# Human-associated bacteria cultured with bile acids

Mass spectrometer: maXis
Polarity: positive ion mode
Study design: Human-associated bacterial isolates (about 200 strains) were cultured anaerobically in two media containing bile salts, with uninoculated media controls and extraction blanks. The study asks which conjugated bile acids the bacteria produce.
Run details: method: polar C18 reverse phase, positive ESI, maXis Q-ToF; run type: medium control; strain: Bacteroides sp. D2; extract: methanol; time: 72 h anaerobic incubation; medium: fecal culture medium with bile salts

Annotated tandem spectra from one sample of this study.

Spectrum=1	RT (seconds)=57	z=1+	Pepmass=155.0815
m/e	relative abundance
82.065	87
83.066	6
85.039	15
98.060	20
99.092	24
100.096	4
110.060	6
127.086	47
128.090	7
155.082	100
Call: The ion is C7H11N2O2+. Class: Carboxylic acids and derivatives.
Assigned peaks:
- 82.065 = C5H8N+
- 85.039 = C3H5N2O+
- 98.060 = C5H8NO+
- 99.092 = C5H11N2+
- 110.060 = C6H8NO+
- 127.086 = C6H11N2O+
- 155.082 = C7H11N2O2+ precursor

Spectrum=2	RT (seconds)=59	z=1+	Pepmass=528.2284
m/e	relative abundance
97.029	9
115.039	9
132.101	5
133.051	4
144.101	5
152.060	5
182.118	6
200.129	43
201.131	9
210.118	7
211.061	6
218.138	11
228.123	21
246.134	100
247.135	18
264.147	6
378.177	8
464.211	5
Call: The ion is C21H38NO14+.
Assigned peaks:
- 97.029 = C5H5O2+
- 115.039 = C5H7O3+
- 182.118 = C10H16NO2+
- 200.129 = C10H18NO3+
- 211.061 = C10H11O5+
- 218.138 = C10H20NO4+
- 228.123 = C11H18NO4+
- 246.134 = C11H20NO5+
- 378.177 = C16H28NO9+
- 464.211 = C20H34NO11+

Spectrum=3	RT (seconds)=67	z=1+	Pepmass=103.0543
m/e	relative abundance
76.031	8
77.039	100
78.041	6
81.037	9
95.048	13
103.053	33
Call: The ion is C8H7+.
Assigned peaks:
- 77.039 = C6H5+
- 103.053 = C8H7+ precursor

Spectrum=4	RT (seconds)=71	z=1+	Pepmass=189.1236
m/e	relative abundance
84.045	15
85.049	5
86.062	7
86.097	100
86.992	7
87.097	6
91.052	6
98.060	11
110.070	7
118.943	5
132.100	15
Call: Likely formula C8H16N2O3 ([M+H]+, ion C8H17N2O3+). Class: Carboxylic acids and derivatives.
Assigned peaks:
- 84.045 = C4H6NO+
- 86.097 = C5H12N+
- 98.060 = C5H8NO+
Structure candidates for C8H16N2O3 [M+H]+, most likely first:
- Gly-Leu, CC(C)CC(NC(=O)CN)C(=O)O (13%)
- Gly-Ile, CCC(C)C(NC(=O)CN)C(=O)O (7%)
- not listed (80%)

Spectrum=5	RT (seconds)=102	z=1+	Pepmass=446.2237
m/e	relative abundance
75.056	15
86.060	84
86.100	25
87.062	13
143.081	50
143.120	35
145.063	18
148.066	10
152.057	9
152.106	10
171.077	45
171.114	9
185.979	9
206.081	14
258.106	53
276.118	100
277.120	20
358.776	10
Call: Likely formula C18H31N5O8 ([M+H]+, ion C18H32N5O8+).
Assigned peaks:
- 86.060 = C4H8NO+
- 143.081 = C6H11N2O2+
- 145.063 = C8H7N3+•
- 152.057 = C5H6N5O+
- 152.106 = C7H12N4+•
- 171.077 = C7H11N2O3+
- 185.979 = C4N3O6+
- 206.081 = C11H12NO3+
- 276.118 = C10H18N3O6+
Structure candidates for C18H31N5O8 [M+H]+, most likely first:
- CC(C)CC(NC(=O)CN)C(=O)N1CC(O)CC1C(=O)NCC(=O)NC(CO)C(=O)O (in silico) (7%)
- CCC(C)C(NC(=O)CN)C(=O)N1CC(O)CC1C(=O)NCC(=O)NC(CO)C(=O)O (in silico) (4%)
- not listed (89%)

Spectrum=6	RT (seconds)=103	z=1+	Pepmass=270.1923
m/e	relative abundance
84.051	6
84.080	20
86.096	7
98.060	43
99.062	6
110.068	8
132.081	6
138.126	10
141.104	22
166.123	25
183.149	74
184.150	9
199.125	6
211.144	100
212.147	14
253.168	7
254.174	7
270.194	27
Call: Likely formula C12H23N5O2 ([M+H]+, ion C12H24N5O2+). Class: Carboxylic acids and derivatives.
Assigned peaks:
- 84.080 = C5H10N+
- 86.096 = C5H12N+
- 98.060 = C5H8NO+
- 132.081 = C9H10N+
- 166.123 = C10H16NO+
- 183.149 = C10H19N2O+
- 211.144 = C11H19N2O2+
- 270.194 = C12H24N5O2+ precursor
Structure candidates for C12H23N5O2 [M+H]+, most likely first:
- cyclo(L-Leu-Arg), CC(C)CC1NC(=O)C(CCCNC(=N)N)NC1=O (49%)
- CCC(C)C1NC(=O)C(CCCNC(=N)N)NC1=O (in silico) (8%)
- not listed (43%)

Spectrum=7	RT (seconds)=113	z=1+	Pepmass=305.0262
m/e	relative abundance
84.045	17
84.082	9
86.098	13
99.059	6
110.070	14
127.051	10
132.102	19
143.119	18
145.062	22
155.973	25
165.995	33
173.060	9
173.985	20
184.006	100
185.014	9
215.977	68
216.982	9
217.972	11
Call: Likely formula C10H12N2O5S2 ([M+H]+, ion C10H13N2O5S2+). Class: Carboxylic acids and derivatives.
Assigned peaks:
- 84.045 = C4H6NO+
- 84.082 = C5H10N+
- 127.051 = C5H7N2O2+
- 165.995 = C7H4NO2S+
- 173.985 = C5H4NO4S+
- 184.006 = C7H6NO3S+
- 217.972 = C7H6O4S2+•
Structure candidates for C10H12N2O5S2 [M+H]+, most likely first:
- NC(CSCCC(=O)c1nc(C(=O)O)cs1)C(=O)O (in silico) (22%)
- not listed (78%)

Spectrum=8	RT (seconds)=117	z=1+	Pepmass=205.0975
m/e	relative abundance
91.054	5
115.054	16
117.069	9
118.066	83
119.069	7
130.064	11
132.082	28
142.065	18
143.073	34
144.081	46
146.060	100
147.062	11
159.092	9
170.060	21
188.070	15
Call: Neutral formula C11H12N2O2 ([M+H]+); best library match Tryptophan, SMILES NC(Cc1c[nH]c2ccccc12)C(=O)O. No standard was run, so an isomer is possible. Compound class: Organoheterocyclic compounds / Indoles and derivatives.
Assigned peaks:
- 91.054 = C7H7+
- 115.054 = C9H7+
- 117.069 = C9H9+
- 118.066 = C8H8N+
- 130.064 = C9H8N+ indolylmethyl (quinolinium)
- 132.082 = C9H10N+
- 142.065 = C10H8N+
- 143.073 = C10H9N+•
- 144.081 = C10H10N+
- 146.060 = C9H8NO+
- 159.092 = C10H11N2+ tryptophan immonium
- 170.060 = C11H8NO+
- 188.070 = C11H10NO2+

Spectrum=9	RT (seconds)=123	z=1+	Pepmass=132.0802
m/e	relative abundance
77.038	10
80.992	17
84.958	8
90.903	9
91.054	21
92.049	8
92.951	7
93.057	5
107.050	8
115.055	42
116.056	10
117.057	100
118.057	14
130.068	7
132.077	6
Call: The ion is C9H10N+.
Assigned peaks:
- 77.038 = C6H5+
- 91.054 = C7H7+
- 92.049 = C6H6N+
- 115.055 = C9H7+
- 117.057 = C8H7N+•

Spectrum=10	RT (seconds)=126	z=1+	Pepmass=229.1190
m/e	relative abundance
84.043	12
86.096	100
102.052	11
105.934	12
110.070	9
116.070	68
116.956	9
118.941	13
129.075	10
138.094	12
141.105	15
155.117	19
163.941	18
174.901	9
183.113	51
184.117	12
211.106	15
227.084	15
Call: The ion is C10H17N2O4+. Class: Carboxylic acids and derivatives.
Assigned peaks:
- 86.096 = C5H12N+
- 116.070 = C5H10NO2+
- 155.117 = C8H15N2O+
- 183.113 = C9H15N2O2+

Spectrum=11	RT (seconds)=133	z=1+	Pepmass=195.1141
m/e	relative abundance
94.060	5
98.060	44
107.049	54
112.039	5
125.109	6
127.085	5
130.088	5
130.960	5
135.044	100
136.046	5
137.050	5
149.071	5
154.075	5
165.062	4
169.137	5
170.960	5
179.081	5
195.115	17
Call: The ion is C10H15N2O2+.
Assigned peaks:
- 98.060 = C5H8NO+
- 107.049 = C7H7O+
- 112.039 = C5H6NO2+
- 135.044 = C8H7O2+
- 149.071 = C8H9N2O+
- 179.081 = C9H11N2O2+
Structure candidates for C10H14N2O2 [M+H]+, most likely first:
- O=C1C2CCCN2C(=O)C2CCCN12 (47%)
- C=CCC1NC(=O)C2CCCN2C1=O (5%)
- 3,6-bis(prop-2-enyl)piperazine-2,5-dione, C=CCC1NC(=O)C(CC=C)NC1=O (4%)
- not listed (44%)

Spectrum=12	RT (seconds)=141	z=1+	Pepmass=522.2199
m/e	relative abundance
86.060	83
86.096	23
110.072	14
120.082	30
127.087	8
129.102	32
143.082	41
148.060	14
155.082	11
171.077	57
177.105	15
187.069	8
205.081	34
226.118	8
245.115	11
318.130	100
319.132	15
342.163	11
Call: Likely formula C23H31N5O9 ([M+H]+, ion C23H32N5O9+). Class: Carboxylic acids and derivatives.
Assigned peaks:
- 86.060 = C4H8NO+
- 86.096 = C5H12N+
- 110.072 = C5H8N3+
- 127.087 = C6H11N2O+
- 129.102 = C6H13N2O+
- 143.082 = C6H11N2O2+
- 148.060 = C5H10NO4+
- 155.082 = C7H11N2O2+
- 171.077 = C7H11N2O3+
- 205.081 = C7H13N2O5+
- 226.118 = C10H16N3O3+
- 245.115 = C13H15N3O2+•
- 318.130 = C12H20N3O7+
- 342.163 = C10H24N5O8+
Structure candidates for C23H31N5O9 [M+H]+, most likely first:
- NCC(=O)NC(Cc1ccccc1)C(=O)N1CC(O)CC1C(=O)NCC(=O)NC(CCC(=O)O)C(=O)O (in silico) (15%)
- not listed (85%)

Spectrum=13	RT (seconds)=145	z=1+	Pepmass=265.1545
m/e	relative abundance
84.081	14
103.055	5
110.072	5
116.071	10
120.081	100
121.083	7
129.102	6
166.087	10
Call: Likely formula C14H20N2O3 ([M+H]+, ion C14H21N2O3+). Class: Carboxylic acids and derivatives.
Assigned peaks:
- 84.081 = C5H10N+
- 103.055 = C8H7+
- 116.071 = C5H10NO2+
- 120.081 = C8H10N+
- 129.102 = C6H13N2O+
- 166.087 = C9H12NO2+

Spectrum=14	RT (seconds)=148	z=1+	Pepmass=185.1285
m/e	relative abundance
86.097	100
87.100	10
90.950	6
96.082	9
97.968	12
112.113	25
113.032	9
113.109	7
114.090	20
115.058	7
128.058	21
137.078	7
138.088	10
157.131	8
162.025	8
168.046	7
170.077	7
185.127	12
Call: The ion is C9H17N2O2+. Class: Carboxylic acids and derivatives.
Assigned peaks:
- 86.097 = C5H12N+
- 96.082 = C6H10N+
- 112.113 = C7H14N+
- 185.127 = C9H17N2O2+ precursor
Structure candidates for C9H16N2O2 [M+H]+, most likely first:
- 3-methyl-6-(2-methylpropyl)piperazine-2,5-dione, CC(C)CC1NC(=O)C(C)NC1=O (14%)
- 3-[(2S)-Butan-2-yl]-6-methylpiperazine-2,5-dione, CCC(C)C1NC(=O)C(C)NC1=O (10%)
- not listed (76%)

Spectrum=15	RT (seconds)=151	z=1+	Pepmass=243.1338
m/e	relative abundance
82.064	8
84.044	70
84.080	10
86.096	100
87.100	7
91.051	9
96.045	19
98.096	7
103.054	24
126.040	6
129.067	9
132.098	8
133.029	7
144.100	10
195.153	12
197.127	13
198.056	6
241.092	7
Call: The ion is C11H19N2O4+. Class: Carboxylic acids and derivatives.
Assigned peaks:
- 84.044 = C4H6NO+
- 84.080 = C5H10N+
- 86.096 = C5H12N+
- 91.051 = C2H7N2O2+
- 96.045 = C5H6NO+
- 98.096 = C6H12N+
- 103.054 = C8H7+
- 129.067 = C5H9N2O2+
- 133.029 = C8H5O2+

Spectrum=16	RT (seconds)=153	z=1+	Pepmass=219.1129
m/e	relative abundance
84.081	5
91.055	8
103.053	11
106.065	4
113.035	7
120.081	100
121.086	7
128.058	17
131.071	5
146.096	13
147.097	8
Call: Likely formula C12H14N2O2 ([M+H]+, ion C12H15N2O2+).
Assigned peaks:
- 84.081 = C5H10N+
- 91.055 = C7H7+
- 106.065 = C7H8N+
- 113.035 = C4H5N2O2+
- 120.081 = C8H10N+
- 146.096 = C10H12N+
Structure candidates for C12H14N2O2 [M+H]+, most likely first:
- Cyclo(L-Phe-Ala), CC1NC(=O)C(Cc2ccccc2)NC1=O (45%)
- not listed (55%)

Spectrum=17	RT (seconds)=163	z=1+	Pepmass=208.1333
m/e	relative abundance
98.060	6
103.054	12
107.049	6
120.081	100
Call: The ion is C12H18NO2+.
Assigned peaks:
- 98.060 = C5H8NO+
- 103.054 = C8H7+
- 107.049 = C7H7O+
- 120.081 = C8H10N+

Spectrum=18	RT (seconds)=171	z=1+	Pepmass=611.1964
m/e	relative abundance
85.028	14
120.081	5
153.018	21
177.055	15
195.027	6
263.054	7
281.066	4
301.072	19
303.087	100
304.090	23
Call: Hesperidin, C28H34O15, [M+H]+, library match (level 2). SMILES COc1ccc(C2CC(=O)c3c(O)cc(OC4OC(COC5OC(C)C(O)C(O)C5O)C(O)C(O)C4O)cc3O2)cc1O The spectrum does not separate it from Neohesperidin (COc1ccc(C2CC(=O)c3c(O)cc(OC4OC(CO)C(O)C(O)C4OC4OC(C)C(O)C(O)C4O)cc3O2)cc1O). (Phenylpropanoids and polyketides > Flavonoids).
Assigned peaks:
- 85.028 = C4H5O2+
- 153.018 = C7H5O4+
- 177.055 = C10H9O3+
- 263.054 = C13H11O6+
- 281.066 = C13H13O7+
- 301.072 = C16H13O6+
- 303.087 = C16H15O6+

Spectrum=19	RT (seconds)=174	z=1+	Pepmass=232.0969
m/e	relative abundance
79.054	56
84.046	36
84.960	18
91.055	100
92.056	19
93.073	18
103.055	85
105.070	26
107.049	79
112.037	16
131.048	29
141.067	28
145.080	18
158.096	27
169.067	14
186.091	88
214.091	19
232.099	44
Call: The ion is C13H14NO3+.
Assigned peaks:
- 79.054 = C6H7+
- 91.055 = C7H7+
- 103.055 = C8H7+
- 105.070 = C8H9+
- 107.049 = C7H7O+
- 131.048 = C9H7O+
- 158.096 = C11H12N+
- 186.091 = C12H12NO+
- 232.099 = C13H14NO3+ precursor

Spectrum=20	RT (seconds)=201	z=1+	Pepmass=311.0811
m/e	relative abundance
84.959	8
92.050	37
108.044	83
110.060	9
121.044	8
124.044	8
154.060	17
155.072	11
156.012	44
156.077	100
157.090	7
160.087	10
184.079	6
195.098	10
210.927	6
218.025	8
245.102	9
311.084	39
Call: Formula C12H14N4O4S, ion [M+H]+. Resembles Sulfadimethoxine (COc1cc(NS(=O)(=O)c2ccc(N)cc2)nc(OC)n1) but not peak for peak; possibly an isomer. Alternative with the same formula: Sulfadoxine (COc1ncnc(NS(=O)(=O)c2ccc(N)cc2)c1OC).
Assigned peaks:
- 92.050 = C6H6N+
- 108.044 = C6H6NO+
- 110.060 = C6H8NO+
- 156.012 = C6H6NO2S+
- 156.077 = C6H10N3O2+
- 245.102 = C12H13N4O2+
- 311.084 = C12H15N4O4S+ precursor
